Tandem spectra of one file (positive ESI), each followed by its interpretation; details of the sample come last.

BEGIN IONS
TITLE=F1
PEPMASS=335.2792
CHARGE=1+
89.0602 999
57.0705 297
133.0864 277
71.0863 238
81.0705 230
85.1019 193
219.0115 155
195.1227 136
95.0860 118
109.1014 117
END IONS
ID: Likely formula C18H38O5 ([M+H]+, ion C18H39O5+). Class: Organooxygen compounds. Estimated probability 0.95. Observed at 9.9 min.
Ranked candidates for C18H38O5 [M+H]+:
41% 2-[2-[2-(2-decoxyethoxy)ethoxy]ethoxy]ethanol, CCCCCCCCCCOCCOCCOCCOCCO
59% something else
Peak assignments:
195.1227 C8H19O5+
109.1014 C8H13+
95.0860 C7H11+
85.1019 C6H13+
81.0705 C6H9+
71.0863 C5H11+
57.0705 C4H9+

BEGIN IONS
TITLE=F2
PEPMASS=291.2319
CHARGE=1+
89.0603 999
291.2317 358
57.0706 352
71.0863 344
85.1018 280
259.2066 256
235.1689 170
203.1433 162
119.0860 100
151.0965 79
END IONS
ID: Ion formula C19H31O2+; adduct and structure open. Estimated probability 0.99. Observed at 9.9 min.
Peak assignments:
291.2317 C19H31O2+ (precursor)
259.2066 C18H27O+ loss of CH4O
203.1433 C14H19O+ loss of C5H12O
119.0860 C9H11+
85.1018 C6H13+
71.0863 C5H11+
57.0706 C4H9+

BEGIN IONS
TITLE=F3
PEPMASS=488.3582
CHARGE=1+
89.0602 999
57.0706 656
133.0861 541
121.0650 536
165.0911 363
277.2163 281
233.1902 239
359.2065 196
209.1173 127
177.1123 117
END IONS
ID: Ion formula C26H50NO7+; adduct and structure open. Class: Benzene and substituted derivatives. Estimated probability 1.00. Observed at 10.0 min.
Peak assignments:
359.2065 C18H31O7+
233.1902 C16H25O+
209.1173 C12H17O3+
165.0911 C10H13O2+
121.0650 C8H9O+
57.0706 C4H9+

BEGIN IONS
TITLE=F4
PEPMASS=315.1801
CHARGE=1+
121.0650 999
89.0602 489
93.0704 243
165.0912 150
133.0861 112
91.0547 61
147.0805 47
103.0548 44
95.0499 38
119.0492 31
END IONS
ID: Ion formula C16H27O6+; adduct and structure open. Class: Phenol ethers. Possibly formed in the source. Estimated probability 1.00. Observed at 10.1 min.
Peak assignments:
165.0912 C10H13O2+
147.0805 C10H11O+
133.0861 C6H13O3+
121.0650 C8H9O+
103.0548 C8H7+
93.0704 C7H9+
91.0547 C7H7+
89.0602 C4H9O2+

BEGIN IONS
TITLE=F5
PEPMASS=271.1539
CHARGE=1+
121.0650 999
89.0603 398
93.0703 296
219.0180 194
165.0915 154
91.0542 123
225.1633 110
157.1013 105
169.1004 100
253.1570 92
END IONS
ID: Ion formula C14H23O5+; adduct and structure open. Class: Phenol ethers. Possibly formed in the source. Estimated probability 1.00. Observed at 10.1 min.
Peak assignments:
165.0915 C10H13O2+
157.1013 C12H13+
121.0650 C8H9O+
93.0703 C7H9+
91.0542 C7H7+
89.0603 C4H9O2+

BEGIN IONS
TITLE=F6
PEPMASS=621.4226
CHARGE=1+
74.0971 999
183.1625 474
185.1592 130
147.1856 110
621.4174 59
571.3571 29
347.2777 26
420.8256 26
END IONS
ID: Not annotated. Observed at 10.3 min.

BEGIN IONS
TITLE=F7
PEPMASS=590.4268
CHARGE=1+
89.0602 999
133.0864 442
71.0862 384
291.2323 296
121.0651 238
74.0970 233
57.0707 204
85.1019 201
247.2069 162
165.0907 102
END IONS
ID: Ion formula C31H60NO9+; adduct and structure open. Class: Phenol ethers. Estimated probability 1.00. Observed at 10.3 min.
Peak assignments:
291.2323 C19H31O2+
247.2069 C17H27O+
165.0907 C10H13O2+
121.0651 C8H9O+
85.1019 C6H13+
71.0862 C5H11+
57.0707 C4H9+

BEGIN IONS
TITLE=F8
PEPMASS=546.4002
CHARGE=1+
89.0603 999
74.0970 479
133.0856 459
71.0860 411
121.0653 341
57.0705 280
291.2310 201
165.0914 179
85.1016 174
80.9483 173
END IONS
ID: Ion formula C29H56NO8+; adduct and structure open. Class: Phenol ethers. Estimated probability 1.00. Observed at 10.3 min.
Peak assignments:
165.0914 C10H13O2+
121.0653 C8H9O+
85.1016 C6H13+
71.0860 C5H11+
57.0705 C4H9+

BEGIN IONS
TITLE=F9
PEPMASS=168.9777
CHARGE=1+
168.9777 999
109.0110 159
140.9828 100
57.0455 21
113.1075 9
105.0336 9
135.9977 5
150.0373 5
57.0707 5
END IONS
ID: Ion formula C7H5OS2+; adduct and structure open. Estimated probability 0.99. Observed at 10.6 min.
Peak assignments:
168.9777 C7H5OS2+ (precursor)
140.9828 C6H5S2+ loss of CO
109.0110 C6H5S+ loss of COS
105.0336 C7H5O+ loss of S2

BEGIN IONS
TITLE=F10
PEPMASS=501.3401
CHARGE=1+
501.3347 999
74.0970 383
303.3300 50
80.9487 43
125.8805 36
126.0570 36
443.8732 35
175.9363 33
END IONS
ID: Unassigned. Observed at 10.8 min.

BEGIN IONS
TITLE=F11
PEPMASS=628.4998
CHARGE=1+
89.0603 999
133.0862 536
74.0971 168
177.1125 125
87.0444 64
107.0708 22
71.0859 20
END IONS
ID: Ion formula C32H70NO10+; adduct and structure open. Class: Organooxygen compounds. Estimated probability 0.96. Observed at 10.8 min.
Peak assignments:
177.1125 C8H17O4+
133.0862 C6H13O3+
89.0603 C4H9O2+
87.0444 C4H7O2+

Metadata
Source given for the study: environmental samples
Acquired on: Q Exactive HF
Study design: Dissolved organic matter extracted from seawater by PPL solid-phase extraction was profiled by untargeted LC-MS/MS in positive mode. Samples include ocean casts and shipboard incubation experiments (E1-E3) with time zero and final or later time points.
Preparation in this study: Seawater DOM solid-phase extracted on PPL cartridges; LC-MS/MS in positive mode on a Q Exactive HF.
Setting: incubation experiment E2
Material: seawater dissolved organic matter
Extract: PPL solid-phase extraction
Method: LC-MS/MS positive mode, Q Exactive HF
Title: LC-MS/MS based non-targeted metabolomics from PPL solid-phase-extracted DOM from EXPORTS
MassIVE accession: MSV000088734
